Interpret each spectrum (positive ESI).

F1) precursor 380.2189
  70.0654|34
  72.0810|36
  74.0603|65 = C3H8NO+
  84.0444|29
  86.0965|237 = C5H12N+
  101.0709|164 = C4H9N2O+
  120.0443|101 = C7H6NO+
  120.0807|53 = C8H10N+
  142.1225|65 = C8H16NO+
  143.1177|54 = C7H15N2O+
  166.0861|53 = C9H12NO2+
  187.1440|1000 = C9H19N2O2+
  188.1474|88
  215.1391|188 = C10H19N2O3+
  216.1420|26
  317.1128|24
Assignment: Likely formula C19H29N3O5 ([M+H]+, ion C19H30N3O5+). Elutes at 140 s.
Chance of each structure for C19H29N3O5 [M+H]+: Thr-Ile-Phe, CCC(C)C(NC(=O)C(N)C(C)O)C(=O)NC(Cc1ccccc1)C(=O)O (44%); Thr-Leu-Phe, CC(C)CC(NC(=O)C(N)C(C)O)C(=O)NC(Cc1ccccc1)C(=O)O (7%); something else (49%)

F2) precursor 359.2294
  70.0654|299 = C4H8N+
  72.0810|298 = C4H10N+
  81.0335|41 = C5H5O+
  84.0809|177 = C5H10N+
  86.0965|1000 = C5H12N+
  100.0753|43 = C5H10NO+
  110.0712|39
  116.0703|115 = C5H10NO2+
  120.0804|91 = C8H10N+
  129.1021|101 = C6H13N2O+
  132.1019|298 = C6H14NO2+
  143.1179|841 = C7H15N2O+
  156.1020|42 = C8H14NO2+
  163.0752|41 = C10H11O2+
  170.0599|105 = C11H8NO+
  171.1127|261 = C8H15N2O2+
  174.1124|44 = C8H16NO3+
  189.1237|368 = C8H17N2O3+
  201.1230|257 = C9H17N2O3+
  228.1345|45 = C10H18N3O3+
  229.1181|81 = C10H17N2O4+
  341.2175|41 = C16H29N4O4+ (loss of H2O)
Assignment: Likely formula C16H30N4O5 ([M+H]+, ion C16H31N4O5+). Elutes at 142 s.

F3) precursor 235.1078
  109.1011|31
  117.0334|26
  145.0283|268 = C9H5O2+ (loss of C3H10N2O)
  147.0916|83 = C9H11N2+ (loss of C3H4O3)
  149.0594|27
  155.1069|30
  161.1076|22
  173.0704|23
  177.0545|1000 = C10H9O3+ (loss of C2H6N2)
  189.1021|97 = C11H13N2O+ (loss of CH2O2)
  191.0813|404 = C10H11N2O2+ (loss of C2H4O)
  192.0852|54
  195.0650|126
  217.0971|582 = C12H13N2O2+ (loss of H2O)
  218.1006|85
  235.1076|878 = C12H15N2O3+ precursor
Assignment: Composition C12H15N2O3+; not identified further. Elutes at 143 s.

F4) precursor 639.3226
  70.0654|338 = C4H8N+
  72.0811|184 = C4H10N+
  86.0965|620 = C5H12N+
  116.0704|1000 = C5H10NO2+
  120.0807|719 = C8H10N+
  187.1443|217 = C9H19N2O2+
  200.0912|231 = C9H14NO4+
  218.1027|217 = C9H16NO5+
  221.1291|172 = C12H17N2O2+
  251.1388|302 = C13H19N2O3+
  261.1219|154 = C14H17N2O3+
  263.1385|911 = C14H19N2O3+
  265.1542|439 = C14H21N2O3+
  269.1498|169 = C13H21N2O4+
  279.1330|276 = C14H19N2O4+
  293.1479|244 = C15H21N2O4+
  295.1642|690 = C15H23N2O4+
  313.1747|385 = C15H25N2O5+
  323.1599|356 = C16H23N2O5+
  331.1844|200
  440.2156|163
  470.2273|146
Assignment: Likely formula C30H46N4O11 ([M+H]+, ion C30H47N4O11+). Likely class: Carboxylic acids and derivatives. Elutes at 146 s.
Chance of each structure for C30H46N4O11 [M+H]+: CC(C)CC(NC(=O)C(NCC(=O)C(O)C(O)C(O)CO)C(C)O)C(=O)NC(Cc1ccccc1)C(=O)N1CCCC1C(=O)O (in silico) (18%); something else (82%)

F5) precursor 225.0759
  58.0656|44
  76.0395|58
  79.0543|49
  91.0542|198 = C7H7+
  93.0699|95 = C7H9+
  109.1012|140
  113.9636|55
  119.0490|250 = C8H7O+
  121.0644|70
  123.1166|52
  141.9581|49
  147.0439|256 = C9H7O2+ (loss of C2H6O3)
  155.9746|40
  159.9690|42
  165.0547|141 = C9H9O3+ (loss of C2H4O2)
  175.0388|765 = C10H7O3+ (loss of CH6O2)
  176.0422|98
  192.0415|167 = C10H8O4+•
  194.0410|53
  200.9721|39
  207.0651|1000 = C11H11O4+ (loss of H2O)
  208.0685|130
Assignment: Tentative: Sinapic acid (C11H12O5, [M+H]+), COc1cc(C=CC(=O)O)cc(OC)c1O, or a close isomer. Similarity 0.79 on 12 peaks. Elutes at 146 s.

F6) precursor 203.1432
  60.0448|40
  69.0702|40 = C5H9+
  84.0444|32
  84.9597|29
  107.0854|28
  119.0855|851 = C9H11+ (loss of C5H8O)
  120.0886|80
  121.1007|28
  126.0549|37
  131.0855|38
  138.0545|31
  139.9821|92
  144.0438|32
  144.0931|38
  149.0724|45
  159.1168|1000 = C12H15+ (loss of C2H4O)
  160.1201|149
  167.1067|87
  174.0913|35
  185.1168|33
  185.1333|30
  203.1427|196 = C14H19O+ precursor
Assignment: Composition C14H19O+; not identified further. Elutes at 147 s.

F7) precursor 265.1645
  59.0496|1000 = C3H7O+
  60.0529|34
  103.0752|122 = C5H11O2+
  117.0908|46 = C6H13O2+
  131.0702|485 = C6H11O3+
  132.0734|33
  182.0494|94
  248.0964|40
Assignment: Likely formula C12H24O6 ([M+H]+, ion C12H25O6+). Elutes at 148 s.
Chance of each structure for C12H24O6 [M+H]+: CC(O)COC(C)COC(C)COC(C)C(=O)O (in silico) (16%); 2-[2-(2-hydroxypropoxy)propoxy]propyl 2-hydroxypropanoate, CC(O)COC(C)COC(C)COC(=O)C(C)O (11%); CC(CO)OCC(C)OCC(C)OCC(O)C=O (3%); something else (70%)

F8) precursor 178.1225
  56.9652|11
  58.0656|202 = C3H8N+
  59.0733|18
  88.0215|9
  89.0384|10
  91.0542|98 = C7H7+ (loss of C4H9NO)
  92.0574|9
  117.0334|26
  119.0491|451 = C8H7O+ (loss of C3H9N)
  120.0524|39
  128.9506|27
  133.1010|10
  145.0283|87
  146.0313|14
  146.9613|15
  149.0596|15
  155.9745|11
  178.1225|1000 = C11H16NO+ precursor
Assignment: Composition C11H16NO+; not identified further. Elutes at 149 s.
Chance of each structure for C11H16NO [M]+: (3-formylphenyl)methyl-trimethylazanium, C[N+](C)(C)Cc1cccc(C=O)c1 (34%); (2-formylphenyl)methyl-trimethylazanium, C[N+](C)(C)Cc1ccccc1C=O (27%); trimethyl(phenacyl)azanium, C[N+](C)(C)CC(=O)c1ccccc1 (16%); (4-formylphenyl)methyl-trimethylazanium, C[N+](C)(C)Cc1ccc(C=O)cc1 (4%); something else (19%)

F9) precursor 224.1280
  58.0656|134 = C3H8N+
  60.0811|67 = C3H10N+
  79.0544|114 = C6H7+
  91.0542|71 = C7H7+
  93.0699|309 = C7H9+
  94.0732|52
  95.0853|70 = C7H11+
  113.9635|138
  119.0489|50 = C8H7O+
  121.0647|211 = C8H9O+
  131.9742|51
  141.9586|171
  155.9745|134
  159.9688|119
  161.0962|50 = C11H13O+ (loss of CH5NO2)
  165.0547|452 = C9H9O3+ (loss of C3H9N)
  166.0581|47
  175.0385|43
  177.9571|83
  199.9961|45
  200.9724|136
  224.1281|1000 = C12H18NO3+ precursor
Assignment: Composition C12H18NO3+; not identified further. Elutes at 152 s.

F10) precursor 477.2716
  70.0654|121 = C4H8N+
  72.0810|55 = C4H10N+
  74.0604|37
  84.0806|22
  86.0965|158 = C5H12N+
  101.0709|86 = C4H9N2O+
  116.0705|701 = C5H10NO2+
  117.0738|27
  120.0807|717 = C8H10N+
  121.0839|57
  142.1225|25
  143.1178|32
  187.1440|1000 = C9H19N2O2+
  188.1473|92
  215.1390|537 = C10H19N2O3+
  216.1427|49
  263.1385|616 = C14H19N2O3+
  264.1417|105
  317.1847|33
  362.2073|88 = C19H28N3O4+
Assignment: Likely formula C24H36N4O6 ([M+H]+, ion C24H37N4O6+). Elutes at 153 s.
Chance of each structure for C24H36N4O6 [M+H]+: CCC(C)C(NC(=O)C(N)C(C)O)C(=O)NC(Cc1ccccc1)C(=O)N1CCCC1C(=O)O (in silico) (13%); CC(C)CC(NC(=O)C(N)C(C)O)C(=O)NC(Cc1ccccc1)C(=O)N1CCCC1C(=O)O (in silico) (8%); something else (79%)

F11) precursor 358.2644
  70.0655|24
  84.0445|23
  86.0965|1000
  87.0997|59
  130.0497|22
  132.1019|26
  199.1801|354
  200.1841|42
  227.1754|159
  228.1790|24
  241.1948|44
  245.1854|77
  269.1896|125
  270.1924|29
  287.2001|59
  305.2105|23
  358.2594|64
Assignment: No annotation. Elutes at 155 s.

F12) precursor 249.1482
  67.0545|43 = C5H7+
  81.0699|23 = C6H9+
  91.0543|50 = C7H7+
  93.0698|24 = C7H9+
  95.0854|23 = C7H11+
  107.0853|24 = C8H11+
  109.1009|78 = C8H13+
  125.0598|23 = C7H9O2+
  131.0855|66 = C10H11+
  133.1014|44 = C10H13+
  134.0324|75
  151.1119|26 = C10H15O+ (loss of C5H6O2)
  157.1014|24 = C12H13+ (loss of C3H8O3)
  167.1061|26 = C10H15O2+ (loss of C5H6O)
  177.0909|308 = C11H13O2+ (loss of C4H8O)
  178.0947|47
  203.1425|41 = C14H19O+ (loss of CH2O2)
  213.1269|26 = C15H17O+ (loss of 2 H2O)
  213.1476|26
  231.1375|114 = C15H19O2+ (loss of H2O)
  232.1413|25
  249.1483|1000 = C15H21O3+ precursor
Assignment: Composition C15H21O3+; not identified further. Elutes at 156 s.

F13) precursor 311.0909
  59.0496|67 = C3H7O+
  107.0491|292 = C7H7O+
  121.0282|51 = C7H5O2+
  124.0755|158
  145.0645|107 = C10H9O+
  147.0438|50 = C9H7O2+
  166.0866|63
  210.0675|44
  211.0763|62 = C14H11O2+
  219.0804|70 = C16H11O+ (loss of C2H4O4)
  221.0962|101 = C16H13O+ (loss of C2H2O4)
  228.0478|376
  229.0538|150
  237.0905|112 = C16H13O2+ (loss of C2H2O3)
  247.0750|1000 = C17H11O2+ (loss of CH2O2 + H2O)
  248.0787|180
  249.0911|157 = C17H13O2+ (loss of CH2O3)
  265.0855|340 = C17H13O3+ (loss of CH2O2)
  266.0877|81
  267.0999|72 = C17H15O3+ (loss of CO2)
  293.0797|172 = C18H13O4+ (loss of H2O)
  311.0905|677 = C18H15O5+ precursor
Assignment: Composition C18H15O5+; not identified further. Elutes at 158 s.

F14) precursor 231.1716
  57.0703|199 = C4H9+
  59.0608|129 = C2H7N2+
  69.0701|62 = C5H9+
  81.0701|31
  86.0965|33
  88.0393|246 = C3H6NO2+
  93.0698|38
  105.0658|457 = C3H9N2O2+
  109.1011|46 = C8H13+
  121.1010|30
  127.1117|136 = C8H15O+
  168.1379|97 = C10H18NO+ (loss of CH5NO2)
  179.1483|28
  185.1643|118 = C10H21N2O+ (loss of CH2O2)
  213.1590|55 = C11H21N2O2+ (loss of H2O)
  214.1436|1000 = C11H20NO3+ (loss of NH3)
  215.1472|135
  231.1737|114
Assignment: Likely formula C11H22N2O3 ([M+H]+, ion C11H23N2O3+). Likely class: Carboxylic acids and derivatives. Elutes at 159 s.
Chance of each structure for C11H22N2O3 [M+H]+: 2-amino-3-(octanoylamino)propanoic acid, CCCCCCCC(=O)NCC(N)C(=O)O (38%); CCCCCCCC(=O)NC(CN)C(=O)O (in silico) (9%); something else (53%)

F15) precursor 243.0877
  172.0868|138 = C10H10N3+ (loss of C2HNO2)
  173.0904|15
  174.1027|6
  190.0974|8
  198.0660|16 = C11H8N3O+ (loss of CH3NO)
  200.0816|33 = C11H10N3O+ (loss of HNCO)
  216.0768|132 = C11H10N3O2+ (loss of HCN)
  217.0799|18
  218.0924|9
  243.0874|1000 = C12H11N4O2+ precursor
Assignment: [M+H]+, C12H10N4O2, Cc1cc2nc3nc(O)nc(O)c3nc2cc1C, lumichrome [level 2]. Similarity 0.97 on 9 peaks. Elutes at 161 s.

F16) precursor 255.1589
  67.0546|319 = C5H7+
  81.0700|682 = C6H9+
  93.0698|333 = C7H9+
  95.0855|890 = C7H11+
  107.0854|439 = C8H11+
  109.1012|384 = C8H13+
  121.0646|545 = C8H9O+
  121.1009|420 = C9H13+
  131.0855|355 = C10H11+
  135.0803|537 = C9H11O+
  159.1168|305 = C12H15+ (loss of C2H8O4)
  167.1431|600 = C11H19O+ (loss of C3H4O3)
  173.1325|832 = C13H17+ (loss of CH6O4)
  191.1429|389 = C13H19O+ (loss of CH2O2 + H2O)
  201.1269|461 = C14H17O+ (loss of 3 H2O)
  204.9330|335
  209.1535|472 = C13H21O2+ (loss of CH2O2)
  219.1385|677 = C14H19O2+ (loss of 2 H2O)
  232.9275|750
  237.1490|617 = C14H21O3+ (loss of H2O)
  250.9382|319
  255.1589|1000 = C14H23O4+ precursor
Assignment: Composition C14H23O4+; not identified further. Elutes at 161 s.

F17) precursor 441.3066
  70.0654|1000 = C4H8N+
  72.0811|530 = C4H10N+
  84.0810|125 = C5H10N+
  86.0965|611 = C5H12N+
  110.0710|119 = C5H8N3+
  116.0706|174 = C5H10NO2+
  120.0808|297 = C8H10N+
  136.0756|317 = C8H10NO+
  166.0860|65 = C9H12NO2+
  167.0705|137 = C9H11O3+
  169.1335|417 = C9H17N2O+
  183.1488|251 = C10H19N2O+
  197.1281|316 = C10H17N2O2+
  211.1443|306 = C11H19N2O2+
  231.1704|116 = C11H23N2O3+
  249.1598|61 = C14H21N2O2+
  299.1374|139
  310.2113|171 = C16H28N3O3+
  317.1510|73
  328.2217|135 = C16H30N3O4+
  357.1813|57
  441.3086|228 = C22H41N4O5+ precursor
Assignment: Likely formula C22H40N4O5 ([M+H]+, ion C22H41N4O5+). Elutes at 161 s.

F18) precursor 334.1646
  107.0490|259 = C7H7O+
  108.0524|23
  133.0647|542 = C9H9O+
  134.0680|47
  145.0646|96 = C10H9O+
  161.0594|64 = C10H9O2+
  179.0699|39
  187.0752|225 = C12H11O2+
  188.0786|33
  205.0859|137 = C12H13O3+
  206.0886|22
  239.1062|58 = C16H15O2+ (loss of C2H9NO3)
  263.1059|159 = C18H15O2+ (loss of H9NO3)
  264.1098|33
  281.1165|1000 = C18H17O3+ (loss of 2 H2O + NH3)
  282.1199|233
Assignment: Likely formula C18H20O5 ([M+NH4]+, ion C18H24NO5+). Elutes at 162 s.

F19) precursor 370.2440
  59.0496|760 = C3H7O+
  60.0529|28
  70.0654|50
  81.0699|25
  84.0808|31
  86.0964|57
  89.0599|62 = C4H9O2+
  103.0753|151 = C5H11O2+
  107.0853|25
  109.1011|35
  117.0907|59 = C6H13O2+
  131.0702|1000 = C6H11O3+
  132.0734|59
  147.1015|29
  166.0863|159 = C9H12NO2+
  189.1117|35
  353.2182|44 = C16H33O8+ (loss of NH3)
Assignment: Likely formula C16H32O8 ([M+NH4]+, ion C16H36NO8+). Elutes at 165 s.

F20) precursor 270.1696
  76.0395|1000 = C2H6NO2+
  79.0544|148 = C6H7+
  81.0701|140 = C6H9+
  83.0494|83 = C5H7O+
  93.0698|360 = C7H9+
  95.0856|104 = C7H11+
  97.0646|83 = C6H9O+
  107.0854|266 = C8H11+
  119.0852|77 = C9H11+
  121.1011|83 = C9H13+
  133.1010|301 = C10H13+
  135.1167|626 = C10H15+
  149.1325|410 = C11H17+
  151.1118|130 = C10H15O+
  153.1272|290 = C10H17O+
  159.1165|111 = C12H15+
  177.1274|438 = C12H17O+ (loss of C2H7NO3)
  178.1307|77
  206.1535|120 = C13H20NO+ (loss of CH2O2 + H2O)
  229.0523|92
  252.1591|247 = C14H22NO3+ (loss of H2O)
  270.1696|239 = C14H24NO4+ precursor
Assignment: Likely formula C14H23NO4 ([M+H]+, ion C14H24NO4+). Elutes at 166 s.
Chance of each structure for C14H23NO4 [M+H]+: CCCCCC1C(=O)CCC1CC(=O)NCC(=O)O (in silico) (12%); something else (88%)

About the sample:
Source: Mus musculus
Acquired on: Q Exactive
Method: C18 UHPLC, Q Exactive, positive mode
Strain: C57BL/6N
Material: feces
Title: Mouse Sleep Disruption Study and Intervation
Keywords: Sleep Disruption
